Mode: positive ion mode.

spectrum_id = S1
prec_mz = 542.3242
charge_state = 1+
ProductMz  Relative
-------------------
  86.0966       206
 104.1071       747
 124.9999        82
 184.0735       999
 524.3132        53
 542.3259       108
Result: [M+H]+ of LPC 20:5, C28H48NO7P (rule-based lipid annotation). Elutes at 9.9 min.
Fragment ions: 542.3259: precursor; 524.3132: C28H47NO6P+ (H2O lost); 184.0735: C5H15NO4P+; 124.9999: C2H6O4P+; 104.1071: C5H14NO+; 86.0966: C5H12N+

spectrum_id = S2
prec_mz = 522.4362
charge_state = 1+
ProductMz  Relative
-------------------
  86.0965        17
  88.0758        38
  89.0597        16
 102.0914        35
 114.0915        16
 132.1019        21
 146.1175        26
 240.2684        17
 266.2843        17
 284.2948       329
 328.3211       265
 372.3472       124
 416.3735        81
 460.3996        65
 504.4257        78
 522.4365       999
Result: Best ion formula, uncertain: C28H60NO7+. Elutes at 9.6 min.
Structure candidates for C28H59NO7 [M+H]+, most likely first: CCCCCCCCCCCCCCN(CCOCCOCCO)CCOCCOCCOCCO (in silico), p=0.09; CCCCCCCCCCCCCCN(CCOCCO)CCOCCOCCOCCOCCO (in silico), p=0.04; something else, p=0.87
Fragment ions: 522.4365: precursor; 504.4257: C28H58NO6+ (H2O lost); 460.3996: C26H54NO5+ (C2H6O2 lost); 416.3735: C24H50NO4+; 372.3472: C22H46NO3+; 328.3211: C20H42NO2+; 284.2948: C18H38NO+; 266.2843: C18H36N+; 240.2684: C16H34N+; 146.1175: C7H16NO2+; 132.1019: C6H14NO2+; 114.0915: C6H12NO+; 102.0914: C5H12NO+; 88.0758: C4H10NO+; 86.0965: C5H12N+

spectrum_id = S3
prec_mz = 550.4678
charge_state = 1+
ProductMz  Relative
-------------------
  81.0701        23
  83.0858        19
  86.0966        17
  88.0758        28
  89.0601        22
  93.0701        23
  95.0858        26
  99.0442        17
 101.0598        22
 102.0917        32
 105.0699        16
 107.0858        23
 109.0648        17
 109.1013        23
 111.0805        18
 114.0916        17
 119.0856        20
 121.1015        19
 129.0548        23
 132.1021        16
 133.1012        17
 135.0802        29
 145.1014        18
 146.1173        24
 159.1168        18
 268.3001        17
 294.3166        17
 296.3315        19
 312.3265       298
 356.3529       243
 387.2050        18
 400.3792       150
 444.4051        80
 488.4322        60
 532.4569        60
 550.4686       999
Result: Level 4: C30H63NO7 | [M+H]+. Elutes at 10.0 min.
Fragment ions: 550.4686: precursor; 532.4569: C30H62NO6+ (H2O lost); 488.4322: C28H58NO5+ (C2H6O2 lost); 444.4051: C26H54NO4+; 400.3792: C24H50NO3+; 356.3529: C22H46NO2+; 312.3265: C20H42NO+; 296.3315: C20H42N+; 294.3166: C20H40N+; 268.3001: C18H38N+; 159.1168: C12H15+; 146.1173: C7H16NO2+; 145.1014: C11H13+; 135.0802: C9H11O+; 133.1012: C10H13+; 132.1021: C6H14NO2+; 129.0548: C6H9O3+; 121.1015: C9H13+; 119.0856: C9H11+; 114.0916: C6H12NO+; 111.0805: C7H11O+; 109.1013: C8H13+; 109.0648: C7H9O+; 107.0858: C8H11+; 105.0699: C8H9+; 102.0917: C5H12NO+; 101.0598: C5H9O2+; 99.0442: C5H7O2+; 95.0858: C7H11+; 93.0701: C7H9+; 88.0758: C4H10NO+; 86.0966: C5H12N+; 83.0858: C6H11+; 81.0701: C6H9+

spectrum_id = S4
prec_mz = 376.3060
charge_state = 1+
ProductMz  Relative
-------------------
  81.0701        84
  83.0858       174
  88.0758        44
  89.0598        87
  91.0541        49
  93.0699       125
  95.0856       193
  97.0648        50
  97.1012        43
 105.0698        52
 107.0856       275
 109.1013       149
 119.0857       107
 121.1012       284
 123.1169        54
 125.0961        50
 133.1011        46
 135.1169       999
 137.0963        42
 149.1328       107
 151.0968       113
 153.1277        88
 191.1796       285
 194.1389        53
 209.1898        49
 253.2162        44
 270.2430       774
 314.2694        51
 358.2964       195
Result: Ion formula C20H42NO5+; adduct and structure open. Elutes at 9.8 min.
Fragment ions: 358.2964: C20H40NO4+ (H2O lost); 314.2694: C18H36NO3+ (C2H6O2 lost); 270.2430: C16H32NO2+; 194.1389: C8H20NO4+; 191.1796: C14H23+; 153.1277: C10H17O+; 151.0968: C6H15O4+; 149.1328: C11H17+; 137.0963: C9H13O+; 135.1169: C10H15+; 133.1011: C10H13+; 125.0961: C8H13O+; 123.1169: C9H15+; 121.1012: C9H13+; 119.0857: C9H11+; 109.1013: C8H13+; 107.0856: C8H11+; 105.0698: C8H9+; 97.1012: C7H13+; 97.0648: C6H9O+; 95.0856: C7H11+; 93.0699: C7H9+; 91.0541: C7H7+; 83.0858: C6H11+; 81.0701: C6H9+

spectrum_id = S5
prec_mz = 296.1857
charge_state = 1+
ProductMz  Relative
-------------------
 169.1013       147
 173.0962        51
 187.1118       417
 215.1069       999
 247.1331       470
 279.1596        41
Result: Ion formula C16H26NO4+; adduct and structure open. Elutes at 10.0 min.
Fragment ions: 279.1596: C16H23O4+ (NH3 lost); 247.1331: C15H19O3+ (CH7NO lost); 215.1069: C14H15O2+ (C2H11NO2 lost); 187.1118: C13H15O+; 169.1013: C13H13+

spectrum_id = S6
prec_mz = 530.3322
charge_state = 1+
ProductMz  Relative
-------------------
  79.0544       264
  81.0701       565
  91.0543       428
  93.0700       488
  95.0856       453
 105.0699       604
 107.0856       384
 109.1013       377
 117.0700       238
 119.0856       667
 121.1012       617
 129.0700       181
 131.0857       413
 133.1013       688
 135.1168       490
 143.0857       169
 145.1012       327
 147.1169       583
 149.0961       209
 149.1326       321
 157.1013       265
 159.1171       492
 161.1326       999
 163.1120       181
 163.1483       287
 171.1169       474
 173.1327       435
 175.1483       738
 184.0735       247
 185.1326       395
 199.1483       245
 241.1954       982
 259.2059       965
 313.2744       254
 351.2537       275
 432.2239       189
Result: Ion C27H48NO9+, likely [M+NH4]+ of C27H44O9; structure open. Elutes at 9.9 min.
Fragment ions: 432.2239: C20H34NO9+ (C7H14 lost); 351.2537: C21H35O4+; 313.2744: C19H37O3+; 259.2059: C18H27O+; 241.1954: C18H25+; 199.1483: C15H19+; 185.1326: C14H17+; 184.0735: C9H12O4+•; 175.1483: C13H19+; 173.1327: C13H17+; 171.1169: C13H15+; 163.1483: C12H19+; 163.1120: C11H15O+; 161.1326: C12H17+; 159.1171: C12H15+; 157.1013: C12H13+; 149.1326: C11H17+; 149.0961: C10H13O+; 147.1169: C11H15+; 145.1012: C11H13+; 143.0857: C11H11+; 135.1168: C10H15+; 133.1013: C10H13+; 131.0857: C10H11+; 129.0700: C10H9+; 121.1012: C9H13+; 119.0856: C9H11+; 117.0700: C9H9+; 109.1013: C8H13+; 107.0856: C8H11+; 105.0699: C8H9+; 95.0856: C7H11+; 93.0700: C7H9+; 91.0543: C7H7+; 81.0701: C6H9+; 79.0544: C6H7+

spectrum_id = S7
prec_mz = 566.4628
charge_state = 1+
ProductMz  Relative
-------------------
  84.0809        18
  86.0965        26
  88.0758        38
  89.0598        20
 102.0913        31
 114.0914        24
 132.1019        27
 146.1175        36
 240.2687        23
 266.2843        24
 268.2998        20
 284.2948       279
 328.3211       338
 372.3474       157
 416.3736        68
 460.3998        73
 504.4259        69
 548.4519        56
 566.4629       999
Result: Best ion formula, uncertain: C30H64NO8+. Elutes at 9.6 min.
Structure candidates for C30H63NO8 [M+H]+, most likely first: CCCCCCCCCCCCCCN(CCOCCOCCOCCO)CCOCCOCCOCCO (in silico), p=0.22; something else, p=0.78
Fragment ions: 566.4629: precursor; 548.4519: C30H62NO7+ (H2O lost); 504.4259: C28H58NO6+ (C2H6O2 lost); 460.3998: C26H54NO5+; 416.3736: C24H50NO4+; 372.3474: C22H46NO3+; 328.3211: C20H42NO2+; 284.2948: C18H38NO+; 268.2998: C18H38N+; 266.2843: C18H36N+; 240.2687: C16H34N+; 146.1175: C7H16NO2+; 132.1019: C6H14NO2+; 114.0914: C6H12NO+; 102.0913: C5H12NO+; 88.0758: C4H10NO+; 86.0965: C5H12N+; 84.0809: C5H10N+

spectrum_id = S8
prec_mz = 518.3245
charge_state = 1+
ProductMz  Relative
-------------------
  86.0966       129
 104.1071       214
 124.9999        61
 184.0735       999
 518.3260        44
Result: Level 3: LPC 18:3 | C26H48NO7P | [M+H]+. Elutes at 9.8 min.
Fragment ions: 518.3260: precursor; 184.0735: C5H15NO4P+; 124.9999: C2H6O4P+; 104.1071: C5H14NO+; 86.0966: C5H12N+

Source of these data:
Source given for the study: environmental samples
Instrument: Q Exactive
Study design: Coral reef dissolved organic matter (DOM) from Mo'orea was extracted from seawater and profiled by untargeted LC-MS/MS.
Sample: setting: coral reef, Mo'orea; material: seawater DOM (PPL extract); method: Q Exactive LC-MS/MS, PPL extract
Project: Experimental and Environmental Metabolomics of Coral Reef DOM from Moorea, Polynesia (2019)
